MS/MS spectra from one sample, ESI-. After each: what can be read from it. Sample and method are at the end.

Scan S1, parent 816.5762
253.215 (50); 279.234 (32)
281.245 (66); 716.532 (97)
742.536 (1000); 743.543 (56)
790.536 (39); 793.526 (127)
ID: Composition C44H83NO10P-; not identified further. Likely class: Glycerophospholipids. RT = 36 s.
Peak assignments: 253.215 C16H29O2-; 742.536 C41H77NO8P-

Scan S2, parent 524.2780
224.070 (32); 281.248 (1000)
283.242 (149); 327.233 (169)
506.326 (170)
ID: Lipid: LPE 22:6 (C27H44NO7P, [M-H]-). The chain is known only by its carbons and double bonds. RT = 186 s.
Peak assignments: 281.248 C18H33O2-; 283.242 C21H31-; 327.233 C22H31O2-

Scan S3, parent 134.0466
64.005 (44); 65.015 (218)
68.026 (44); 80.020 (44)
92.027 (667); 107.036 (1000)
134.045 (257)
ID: C5H5N5, seen as [M-H]-. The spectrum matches Adenine, Nc1ncnc2[nH]cnc12 (MSI level 2). Belongs to Imidazopyrimidines. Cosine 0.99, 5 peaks. RT = 98 s.
Peak assignments: 65.015 C3HN2-; 107.036 C4H3N4-

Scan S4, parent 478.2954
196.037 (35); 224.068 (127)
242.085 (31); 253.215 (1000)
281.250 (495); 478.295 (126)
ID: Fragments are those of a lysophosphatidylethanolamine. Mass fits LPE 18:1, C23H46NO7P, as [M-H]-. RT = 189 s.
Peak assignments: 224.068 C7H15NO5P-; 253.215 C16H29O2-; 281.250 C18H33O2-; 478.295 precursor

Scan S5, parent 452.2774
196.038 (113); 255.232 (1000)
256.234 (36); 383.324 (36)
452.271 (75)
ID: lysophosphatidylethanolamine; LPE 16:0; C21H44NO7P; [M-H]-. RT = 196 s.
Peak assignments: 196.038 C5H11NO5P-; 255.232 C16H31O2-

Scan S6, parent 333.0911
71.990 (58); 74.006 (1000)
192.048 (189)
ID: C16H18N2O4S, seen as [M-H]-. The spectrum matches Penicillin G, CC1(C)SC2C(N=C(O)Cc3ccccc3)C(=O)N2C1C(=O)O (MSI level 2). Belongs to Organic acids and derivatives / Carboxylic acids and derivatives. RT = 154 s.
Peak assignments: 71.990 C2H2NS-; 74.006 C2H4NS-; 192.048 C10H10NOS-

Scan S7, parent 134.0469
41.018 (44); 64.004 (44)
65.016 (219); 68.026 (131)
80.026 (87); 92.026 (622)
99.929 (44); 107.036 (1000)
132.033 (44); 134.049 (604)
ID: [M-H]- of Adenine (C5H5N5); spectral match. Nc1ncnc2[nH]cnc12. Compound class: Imidazopyrimidines. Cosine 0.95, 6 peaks. RT = 164 s.
Peak assignments: 92.026 C4H2N3-; 107.036 C4H3N4-

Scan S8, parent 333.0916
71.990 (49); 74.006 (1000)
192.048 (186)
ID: C16H18N2O4S, seen as [M-H]-. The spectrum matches Penicillin G, CC1(C)SC2C(N=C(O)Cc3ccccc3)C(=O)N2C1C(=O)O (MSI level 2). Belongs to Organic acids and derivatives > Carboxylic acids and derivatives. RT = 131 s.
Peak assignments: 71.990 C2H2NS-; 74.006 C2H4NS-; 192.048 C10H10NOS-

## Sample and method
Organism or sample type: Homo sapiens
MS platform: ABI Sciex 6600 TripleTOF
Strain: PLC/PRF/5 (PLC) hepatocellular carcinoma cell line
Material: Cultured cells
Genotype: circLARP2 knockout
Sample: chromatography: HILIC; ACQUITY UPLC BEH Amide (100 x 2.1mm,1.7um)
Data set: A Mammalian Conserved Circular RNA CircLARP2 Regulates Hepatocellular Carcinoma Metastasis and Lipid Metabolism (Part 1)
